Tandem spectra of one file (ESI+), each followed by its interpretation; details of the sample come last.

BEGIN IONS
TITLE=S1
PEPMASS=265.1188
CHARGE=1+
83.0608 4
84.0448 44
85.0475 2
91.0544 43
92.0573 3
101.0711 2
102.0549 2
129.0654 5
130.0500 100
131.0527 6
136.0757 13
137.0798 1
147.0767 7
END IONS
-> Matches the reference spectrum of Phenylacetylglutamine. Formula C13H16N2O4, ion [M+H]+, structure NC(=O)CCC(NC(=O)Cc1ccccc1)C(=O)O. Isomers are not excluded. (Carboxylic acids and derivatives). It comes off at 115 s.
Assigned peaks: 83.0608: C4H7N2+ | 84.0448: C4H6NO+ | 91.0544: C7H7+ benzyl/tropylium | 101.0711: C4H9N2O+ | 102.0549: C4H8NO2+ | 129.0654: C5H9N2O2+ | 130.0500: C5H8NO3+ (piece *C(CCC(N)=O)C(=O)O) | 136.0757: C8H10NO+ (piece *NC(=O)Cc1ccccc1) | 147.0767: C5H11N2O3+ (piece *NC(CCC(N)=O)C(=O)O)

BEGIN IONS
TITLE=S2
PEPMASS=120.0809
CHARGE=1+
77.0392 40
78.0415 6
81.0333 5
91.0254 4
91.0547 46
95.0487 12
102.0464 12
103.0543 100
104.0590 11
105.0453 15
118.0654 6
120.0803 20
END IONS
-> Ion formula C8H10N+; adduct and structure open. Possibly formed in the source. It comes off at 32 s.
Assigned peaks: 77.0392: C6H5+ | 91.0547: C7H7+ | 102.0464: C8H6+• | 103.0543: C8H7+ | 120.0803: C8H10N+ (precursor)

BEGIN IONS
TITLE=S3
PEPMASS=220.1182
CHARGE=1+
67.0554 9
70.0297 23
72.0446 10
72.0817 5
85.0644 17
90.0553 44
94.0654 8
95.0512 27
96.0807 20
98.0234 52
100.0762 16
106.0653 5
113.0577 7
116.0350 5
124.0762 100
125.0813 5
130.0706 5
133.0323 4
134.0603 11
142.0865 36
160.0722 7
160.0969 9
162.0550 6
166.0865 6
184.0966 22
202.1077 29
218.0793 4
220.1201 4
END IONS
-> [M+H]+ of C9H17NO5. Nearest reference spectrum pantothenic acid, CC(C)(CO)C(O)C(=O)NCCC(=O)O; the fit is partial, so an isomer is as likely. (Organooxygen compounds). It comes off at 38 s.
Assigned peaks: 70.0297: C3H4NO+ | 72.0446: C3H6NO+ | 85.0644: C5H9O+ | 90.0553: C3H8NO2+ | 96.0807: C6H10N+ | 98.0234: C4H4NO2+ | 116.0350: C4H6NO3+ | 124.0762: C7H10NO+ | 142.0865: C7H12NO2+ | 160.0969: C7H14NO3+ | 184.0966: C9H14NO3+ | 202.1077: C9H16NO4+ | 220.1201: C9H18NO5+ (precursor)

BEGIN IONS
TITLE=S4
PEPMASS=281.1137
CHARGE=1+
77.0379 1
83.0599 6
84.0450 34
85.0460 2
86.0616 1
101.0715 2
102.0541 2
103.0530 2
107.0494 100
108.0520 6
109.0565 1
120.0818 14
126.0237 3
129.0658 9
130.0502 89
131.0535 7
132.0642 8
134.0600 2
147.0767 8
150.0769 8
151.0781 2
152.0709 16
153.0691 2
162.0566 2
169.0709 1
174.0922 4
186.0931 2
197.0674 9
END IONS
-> Ion C13H17N2O5+, likely [M+H]+ of C13H16N2O5; structure open. Likely class: Carboxylic acids and derivatives. It comes off at 38 s.
Candidates for C13H16N2O5 [M+H]+, with the chance of each: NC(=O)CCC(NC(=O)Cc1ccc(O)cc1)C(=O)O (in silico) (21%) | 3-hydroxyphenylacetoylglutamine, NC(=O)CCC(NC(=O)Cc1cccc(O)c1)C(=O)O (8%) | not listed (71%)
Assigned peaks: 83.0599: C4H7N2+ | 84.0450: C4H6NO+ | 107.0494: C7H7O+ | 120.0818: C8H10N+ | 129.0658: C5H9N2O2+ | 130.0502: C5H8NO3+ | 147.0767: C5H11N2O3+ | 150.0769: C5H12NO4+ | 152.0709: C8H10NO2+ | 174.0922: C11H12NO+

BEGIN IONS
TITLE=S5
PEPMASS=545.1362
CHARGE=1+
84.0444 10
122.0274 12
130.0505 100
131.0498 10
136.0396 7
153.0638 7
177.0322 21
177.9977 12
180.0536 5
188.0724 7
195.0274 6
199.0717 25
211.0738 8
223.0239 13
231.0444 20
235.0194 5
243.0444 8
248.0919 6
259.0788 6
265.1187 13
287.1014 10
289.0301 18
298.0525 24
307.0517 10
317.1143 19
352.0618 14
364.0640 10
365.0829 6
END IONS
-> Ion C21H29N4O9S2+, likely [M+H]+ of C21H28N4O9S2; structure open. Likely class: Carboxylic acids and derivatives. It comes off at 130 s.
Candidates for C21H28N4O9S2 [M+H]+, with the chance of each: NC(CSSCC(NC(=O)CCC(NC(=O)Cc1ccccc1)C(=O)O)C(=O)NCC(=O)O)C(=O)O (in silico) (20%) | not listed (80%)
Assigned peaks: 84.0444: C4H6NO+ | 122.0274: C3H8NO2S+ | 130.0505: C5H8NO3+ | 131.0498: C9H7O+ | 136.0396: C7H6NO2+ | 177.9977: C4H4NO7+ | 199.0717: C8H11N2O4+ | 235.0194: C6H7N2O8+ | 248.0919: C13H14NO4+ | 265.1187: C13H17N2O4+ | 289.0301: C9H9N2O9+ | 298.0525: C8H16N3O5S2+

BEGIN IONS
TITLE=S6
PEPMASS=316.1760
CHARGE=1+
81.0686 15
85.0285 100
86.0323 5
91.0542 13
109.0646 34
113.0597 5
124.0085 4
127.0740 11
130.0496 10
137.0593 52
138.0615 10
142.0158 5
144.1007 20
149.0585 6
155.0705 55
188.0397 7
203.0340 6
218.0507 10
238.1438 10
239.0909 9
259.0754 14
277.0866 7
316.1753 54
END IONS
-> Level 3: CAR 8:2;O2 | C15H25NO6 | [M+H]+. It comes off at 116 s.
Assigned peaks: 85.0285: C4H5O2+ | 91.0542: C7H7+ | 109.0646: C7H9O+ | 113.0597: C6H9O2+ | 130.0496: C5H8NO3+ | 137.0593: C8H9O2+ | 155.0705: C8H11O3+ | 238.1438: C13H20NO3+ | 239.0909: C12H15O5+ | 316.1753: C15H26NO6+ (precursor)

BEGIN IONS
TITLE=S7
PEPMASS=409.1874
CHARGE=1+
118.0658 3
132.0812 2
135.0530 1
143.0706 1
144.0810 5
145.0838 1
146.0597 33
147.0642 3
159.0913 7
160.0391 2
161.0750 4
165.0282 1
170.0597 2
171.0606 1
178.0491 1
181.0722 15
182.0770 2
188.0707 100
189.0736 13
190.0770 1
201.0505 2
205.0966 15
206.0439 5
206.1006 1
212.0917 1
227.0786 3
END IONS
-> Ion formula C22H25N4O4+; adduct and structure open. Likely class: Indoles and derivatives. It comes off at 64 s.
Candidates for C11H12N2O2 [2M+H]+, with the chance of each: Tryptophan, NC(Cc1c[nH]c2ccccc12)C(=O)O (30%) | not listed (70%)
Assigned peaks: 144.0810: C10H10N+ | 146.0597: C9H8NO+ | 159.0913: C10H11N2+ | 181.0722: C7H9N4O2+ | 188.0707: C11H10NO2+ | 205.0966: C11H13N2O2+

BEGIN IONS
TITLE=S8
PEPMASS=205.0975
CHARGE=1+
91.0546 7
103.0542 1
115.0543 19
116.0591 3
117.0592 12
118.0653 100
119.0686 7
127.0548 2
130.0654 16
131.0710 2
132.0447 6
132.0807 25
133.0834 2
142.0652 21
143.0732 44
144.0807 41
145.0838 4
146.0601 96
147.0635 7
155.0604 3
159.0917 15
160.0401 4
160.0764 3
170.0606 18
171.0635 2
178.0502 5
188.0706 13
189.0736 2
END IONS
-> Neutral formula C11H12N2O2 ([M+H]+); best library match Tryptophan, SMILES NC(Cc1c[nH]c2ccccc12)C(=O)O. No standard was run, so an isomer is possible. Compound class: Organoheterocyclic compounds > Indoles and derivatives. It comes off at 60 s.
Assigned peaks: 91.0546: C7H7+ | 115.0543: C9H7+ | 118.0653: C8H8N+ (piece *c1c[nH]c2ccccc12) | 127.0548: C10H7+ | 130.0654: C9H8N+ indolylmethyl (quinolinium) | 132.0807: C9H10N+ (piece *Cc1c[nH]c2ccccc12) | 142.0652: C10H8N+ | 143.0732: C10H9N+• | 144.0807: C10H10N+ | 146.0601: C9H8NO+ | 159.0917: C10H11N2+ tryptophan immonium | 170.0606: C11H8NO+ | 188.0706: C11H10NO2+

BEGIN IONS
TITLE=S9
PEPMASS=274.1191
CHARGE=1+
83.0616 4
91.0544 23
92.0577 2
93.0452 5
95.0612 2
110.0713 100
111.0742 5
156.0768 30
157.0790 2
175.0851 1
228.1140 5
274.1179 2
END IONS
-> Level 2: C14H15N3O3 | [M+H]+ | O=C(Cc1ccccc1)NC(Cc1cnc[nH]1)C(=O)O. It comes off at 55 s.
Assigned peaks: 91.0544: C7H7+ benzyl/tropylium | 93.0452: C5H5N2+ | 95.0612: C5H7N2+ | 110.0713: C5H8N3+ histidine immonium | 156.0768: C6H10N3O2+ (piece *NC(Cc1cnc[nH]1)C(=O)O) | 228.1140: C13H14N3O+ | 274.1179: C14H16N3O3+ (precursor)

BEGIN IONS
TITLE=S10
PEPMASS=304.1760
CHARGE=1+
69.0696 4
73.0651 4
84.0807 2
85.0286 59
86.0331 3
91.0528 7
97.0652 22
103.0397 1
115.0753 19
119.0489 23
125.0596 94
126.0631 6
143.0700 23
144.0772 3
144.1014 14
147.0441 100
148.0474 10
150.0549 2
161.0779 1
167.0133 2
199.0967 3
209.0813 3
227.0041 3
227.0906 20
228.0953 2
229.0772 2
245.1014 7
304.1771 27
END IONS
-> [M+H]+ of CAR 7:1;O2, C14H25NO6 (rule-based lipid annotation). It comes off at 90 s.
Assigned peaks: 73.0651: C4H9O+ | 85.0286: C4H5O2+ | 97.0652: C6H9O+ | 115.0753: C6H11O2+ | 119.0489: C8H7O+ | 125.0596: C7H9O2+ | 143.0700: C7H11O3+ | 144.1014: C7H14NO2+ | 147.0441: C9H7O2+ | 245.1014: C11H17O6+ | 304.1771: C14H26NO6+ (precursor)

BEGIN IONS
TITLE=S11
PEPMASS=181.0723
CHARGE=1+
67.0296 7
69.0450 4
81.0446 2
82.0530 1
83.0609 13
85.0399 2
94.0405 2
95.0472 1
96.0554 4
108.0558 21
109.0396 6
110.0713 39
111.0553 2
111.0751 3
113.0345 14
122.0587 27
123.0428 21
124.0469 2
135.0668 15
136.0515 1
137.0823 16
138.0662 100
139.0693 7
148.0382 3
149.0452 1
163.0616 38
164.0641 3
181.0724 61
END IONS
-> Level 2: Theobromine | C7H8N4O2 | [M+H]+ | Cn1cnc2c1c(=O)[nH]c(=O)n2C. Belongs to Imidazopyrimidines. It comes off at 43 s.
Assigned peaks: 67.0296: C3H3N2+ | 69.0450: C3H5N2+ | 83.0609: C4H7N2+ | 108.0558: C5H6N3+ | 109.0396: C5H5N2O+ | 110.0713: C5H8N3+ | 113.0345: C4H5N2O2+ | 122.0587: C5H6N4+• | 123.0428: C5H5N3O+• | 135.0668: C6H7N4+ | 137.0823: C6H9N4+ | 138.0662: C6H8N3O+ | 163.0616: C7H7N4O+ | 181.0724: C7H9N4O2+ (precursor)

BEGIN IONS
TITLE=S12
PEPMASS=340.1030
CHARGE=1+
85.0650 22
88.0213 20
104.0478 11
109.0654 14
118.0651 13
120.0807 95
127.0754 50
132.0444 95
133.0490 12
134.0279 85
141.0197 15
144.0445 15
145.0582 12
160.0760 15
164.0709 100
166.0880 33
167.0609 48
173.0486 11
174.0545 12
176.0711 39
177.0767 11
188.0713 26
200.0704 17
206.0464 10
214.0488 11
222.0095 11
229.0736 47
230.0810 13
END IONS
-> Ion formula C15H18NO8+; adduct and structure open. This ion alone may not settle the call. It comes off at 87 s.
Assigned peaks: 85.0650: C5H9O+ | 109.0654: C7H9O+ | 118.0651: C8H8N+ | 120.0807: C8H10N+ | 127.0754: C7H11O2+ | 132.0444: C8H6NO+ | 144.0445: C9H6NO+ | 160.0760: C10H10NO+ | 164.0709: C9H10NO2+ | 174.0545: C10H8NO2+ | 176.0711: C10H10NO2+ | 188.0713: C11H10NO2+ | 200.0704: C12H10NO2+ | 229.0736: C13H11NO3+• | 230.0810: C13H12NO3+

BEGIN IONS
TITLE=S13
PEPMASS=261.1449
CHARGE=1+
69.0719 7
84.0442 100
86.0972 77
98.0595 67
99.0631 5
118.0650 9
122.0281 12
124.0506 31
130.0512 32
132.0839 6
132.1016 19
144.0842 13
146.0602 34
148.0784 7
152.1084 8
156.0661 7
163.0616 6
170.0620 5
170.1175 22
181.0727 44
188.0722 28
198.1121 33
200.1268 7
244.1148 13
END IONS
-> Ion C11H21N2O5+, likely [M+H]+ of C11H20N2O5; structure open. Likely class: Carboxylic acids and derivatives. It comes off at 61 s.
Candidates for C11H20N2O5 [M+H]+, with the chance of each: gamma-Glutamylleucine, CC(C)CC(NC(=O)CCC(N)C(=O)O)C(=O)O (31%) | gamma-Glu-Ile, CCC(C)C(NC(=O)CCC(N)C(=O)O)C(=O)O (28%) | Glu-Leu, CC(C)CC(NC(=O)C(N)CCC(=O)O)C(=O)O (3%) | not listed (38%)
Assigned peaks: 84.0442: C4H6NO+ | 86.0972: C5H12N+ | 98.0595: C5H8NO+ | 118.0650: C8H8N+ | 132.1016: C6H14NO2+ | 146.0602: C9H8NO+ | 156.0661: C7H10NO3+ | 170.1175: C9H16NO2+ | 181.0727: C9H11NO3+• | 198.1121: C10H16NO3+

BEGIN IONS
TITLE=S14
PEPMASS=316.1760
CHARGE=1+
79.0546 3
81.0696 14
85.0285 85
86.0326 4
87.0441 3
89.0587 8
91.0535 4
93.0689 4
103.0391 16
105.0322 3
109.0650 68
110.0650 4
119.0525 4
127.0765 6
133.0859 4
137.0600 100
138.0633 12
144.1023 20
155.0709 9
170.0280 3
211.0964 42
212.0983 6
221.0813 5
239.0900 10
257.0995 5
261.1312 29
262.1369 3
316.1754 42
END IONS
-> Lipid: CAR 8:2;O2 (C15H25NO6, [M+H]+). The places of the oxygens and of any double bond are not determined. It comes off at 137 s.
Assigned peaks: 81.0696: C6H9+ | 85.0285: C4H5O2+ | 103.0391: C4H7O3+ | 109.0650: C7H9O+ | 127.0765: C7H11O2+ | 137.0600: C8H9O2+ | 144.1023: C7H14NO2+ | 155.0709: C8H11O3+ | 211.0964: C11H15O4+ | 221.0813: C12H13O4+ | 316.1754: C15H26NO6+ (precursor)

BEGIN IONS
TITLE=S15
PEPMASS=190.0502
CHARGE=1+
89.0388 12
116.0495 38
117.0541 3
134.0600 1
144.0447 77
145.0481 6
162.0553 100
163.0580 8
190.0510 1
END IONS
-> Neutral formula C10H7NO3 ([M+H]+); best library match Kynurenic acid, SMILES O=C(O)c1cc(O)c2ccccc2n1. The spectrum does not separate it from 1-oxo-1,2-dihydroisoquinoline-3-carboxylic acid (O=C(O)c1cc2ccccc2c(=O)[nH]1). Class: Quinolines and derivatives. It comes off at 81 s.
Assigned peaks: 89.0388: C7H5+ | 116.0495: C8H6N+ | 144.0447: C9H6NO+ | 162.0553: C9H8NO2+ | 190.0510: C10H8NO3+ (precursor)

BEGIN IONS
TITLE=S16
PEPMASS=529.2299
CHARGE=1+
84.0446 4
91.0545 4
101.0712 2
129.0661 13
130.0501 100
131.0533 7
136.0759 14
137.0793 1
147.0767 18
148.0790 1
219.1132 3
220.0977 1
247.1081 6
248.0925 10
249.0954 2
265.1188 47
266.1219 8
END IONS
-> Ion formula C26H33N4O8+; adduct and structure open. Likely class: Carboxylic acids and derivatives. It comes off at 119 s.
Candidates for C13H16N2O4 [2M+H]+, with the chance of each: Phenylacetylglutamine, NC(=O)CCC(NC(=O)Cc1ccccc1)C(=O)O (30%) | not listed (70%)
Assigned peaks: 129.0661: C5H9N2O2+ | 130.0501: C5H8NO3+ | 136.0759: C8H10NO+ | 147.0767: C5H11N2O3+ | 247.1081: C13H15N2O3+ | 248.0925: C13H14NO4+ | 265.1188: C13H17N2O4+

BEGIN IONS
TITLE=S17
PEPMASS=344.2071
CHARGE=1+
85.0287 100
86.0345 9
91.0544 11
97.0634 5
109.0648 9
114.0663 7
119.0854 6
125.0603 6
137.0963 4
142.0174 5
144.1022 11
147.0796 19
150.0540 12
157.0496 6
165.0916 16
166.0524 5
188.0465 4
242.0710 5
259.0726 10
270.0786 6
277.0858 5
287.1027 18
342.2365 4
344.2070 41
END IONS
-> CAR 10:2;O2, C17H29NO6, [M+H]+; acylcarnitine by its class-specific fragments. Only the carbons, unsaturation and extra oxygens of the chain are known. It comes off at 123 s.
Assigned peaks: 85.0287: C4H5O2+ | 91.0544: C7H7+ | 109.0648: C7H9O+ | 119.0854: C9H11+ | 125.0603: C7H9O2+ | 144.1022: C7H14NO2+ | 157.0496: C7H9O4+ | 165.0916: C10H13O2+ | 344.2070: C17H30NO6+ (precursor)

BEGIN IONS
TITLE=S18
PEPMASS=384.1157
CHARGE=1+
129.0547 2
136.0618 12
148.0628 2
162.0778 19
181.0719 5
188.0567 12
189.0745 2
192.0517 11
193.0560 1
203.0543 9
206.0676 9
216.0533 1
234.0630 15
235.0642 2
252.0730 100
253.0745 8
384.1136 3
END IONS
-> C14H17N5O8, seen as [M+H]+. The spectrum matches S-N6-succinyladenosine, O=C(O)CC(Nc1ncnc2c1ncn2C1OC(CO)C(O)C1O)C(=O)O (MSI level 2). Isomers are not excluded. Class: Nucleosides, nucleotides, and analogues / Purine nucleosides. It comes off at 42 s.
Assigned peaks: 136.0618: C5H6N5+ protonated adenine | 148.0628: C6H6N5+ | 162.0778: C7H8N5+ | 188.0567: C8H6N5O+ | 192.0517: C7H6N5O2+ | 206.0676: C8H8N5O2+ | 234.0630: C9H8N5O3+ | 252.0730: C9H10N5O4+ (piece *n1cnc2c(NC(CC(=O)O)C(=O)O)ncnc21) | 384.1136: C14H18N5O8+ (precursor)

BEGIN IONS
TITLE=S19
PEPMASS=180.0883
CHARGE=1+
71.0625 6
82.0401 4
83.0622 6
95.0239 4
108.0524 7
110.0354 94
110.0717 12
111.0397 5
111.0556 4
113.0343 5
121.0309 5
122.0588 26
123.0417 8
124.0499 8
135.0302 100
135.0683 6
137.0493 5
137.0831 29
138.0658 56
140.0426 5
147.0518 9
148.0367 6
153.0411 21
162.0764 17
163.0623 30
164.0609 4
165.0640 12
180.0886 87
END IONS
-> Ion C7H10N5O+, likely [M+H]+ of C7H9N5O; structure open. Likely class: Imidazopyrimidines. It comes off at 46 s.
Candidates for C7H9N5O [M+H]+, with the chance of each: CN(C)c1nc2nc[nH]c2c(=O)[nH]1 (32%) | not listed (68%)
Assigned peaks: 82.0401: C3H4N3+ | 110.0354: C4H4N3O+ | 110.0717: C5H8N3+ | 111.0556: C5H7N2O+ | 122.0588: C5H6N4+• | 124.0499: C5H6N3O+ | 135.0302: C5H3N4O+ | 137.0831: C6H9N4+ | 138.0658: C6H8N3O+ | 163.0623: C7H7N4O+ | 165.0640: C6H7N5O+• | 180.0886: C7H10N5O+ (precursor)

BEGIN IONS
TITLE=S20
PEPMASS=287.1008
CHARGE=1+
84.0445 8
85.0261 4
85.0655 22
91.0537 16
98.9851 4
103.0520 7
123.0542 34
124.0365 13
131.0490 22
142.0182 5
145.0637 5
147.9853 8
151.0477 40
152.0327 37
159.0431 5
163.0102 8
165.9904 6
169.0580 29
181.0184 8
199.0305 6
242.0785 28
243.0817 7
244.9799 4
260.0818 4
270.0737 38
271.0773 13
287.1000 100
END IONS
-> Phenylacetylglutamine, NC(=O)CCC(NC(=O)Cc1ccccc1)C(=O)O; C13H16N2O4, [M+Na]+. No standard was run. Likely class: Carboxylic acids and derivatives. It comes off at 116 s.
Candidates for C13H16N2O4 [M+Na]+, with the chance of each: Phenylacetylglutamine, NC(=O)CCC(NC(=O)Cc1ccccc1)C(=O)O (90%) | not listed (10%)
Assigned peaks: 84.0445: C4H6NO+ | 85.0261: C2H6NaO2+ | 85.0655: C5H9O+ | 91.0537: C7H7+ benzyl/tropylium | 124.0365: C4H7NNaO2+ | 131.0490: C9H7O+ | 151.0477: C5H8N2NaO2+ | 152.0327: C5H7NNaO3+ | 169.0580: C5H10N2NaO3+ | 242.0785: C12H13NNaO3+ | 270.0737: C13H13NNaO4+ | 287.1000: C13H16N2NaO4+ (precursor)

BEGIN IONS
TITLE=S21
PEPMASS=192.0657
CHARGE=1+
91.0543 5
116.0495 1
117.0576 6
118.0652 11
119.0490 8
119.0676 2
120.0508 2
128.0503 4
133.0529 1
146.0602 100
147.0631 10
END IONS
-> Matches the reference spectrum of 5-hydroxyindole-3-acetic acid. Formula C10H9NO3, ion [M+H]+, structure O=C(O)Cc1c[nH]c2ccc(O)cc12. (Organoheterocyclic compounds / Indoles and derivatives). It comes off at 92 s.
Assigned peaks: 91.0543: C7H7+ | 118.0652: C8H8N+ | 119.0490: C8H7O+ | 146.0602: C9H8NO+

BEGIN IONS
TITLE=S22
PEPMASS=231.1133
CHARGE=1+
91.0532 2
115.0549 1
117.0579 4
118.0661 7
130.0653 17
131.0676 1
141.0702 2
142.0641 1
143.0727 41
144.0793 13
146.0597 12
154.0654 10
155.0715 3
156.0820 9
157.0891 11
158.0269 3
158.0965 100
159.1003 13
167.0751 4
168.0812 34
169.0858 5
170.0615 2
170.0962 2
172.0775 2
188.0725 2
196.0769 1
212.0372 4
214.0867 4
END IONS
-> [M+H]+ of Tetrahydroharman-3-carboxylic acid (C13H14N2O2); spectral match. CC1NC(C(=O)O)Cc2c1[nH]c1ccccc21 A positional isomer or stereoisomer could give the same spectrum. Belongs to Alkaloids and derivatives / Harmala alkaloids. It comes off at 127 s.
Assigned peaks: 118.0661: C8H8N+ | 130.0653: C9H8N+ indolylmethyl (quinolinium) | 143.0727: C10H9N+• | 146.0597: C9H8NO+ | 154.0654: C11H8N+ | 157.0891: C11H11N+• | 158.0965: C11H12N+ | 168.0812: C12H10N+ | 170.0962: C12H12N+ | 196.0769: C13H10NO+ | 214.0867: C13H12NO2+

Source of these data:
Organism or sample type: Homo sapiens
Acquired on: maXis
Study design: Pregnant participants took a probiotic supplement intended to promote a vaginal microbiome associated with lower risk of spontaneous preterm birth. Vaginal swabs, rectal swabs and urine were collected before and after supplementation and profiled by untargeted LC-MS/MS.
Run details: treatment: after probiotic supplement; material: urine; clinical group: pregnant; method: C18 RP-UHPLC, positive, Bruker maXis Impact
Data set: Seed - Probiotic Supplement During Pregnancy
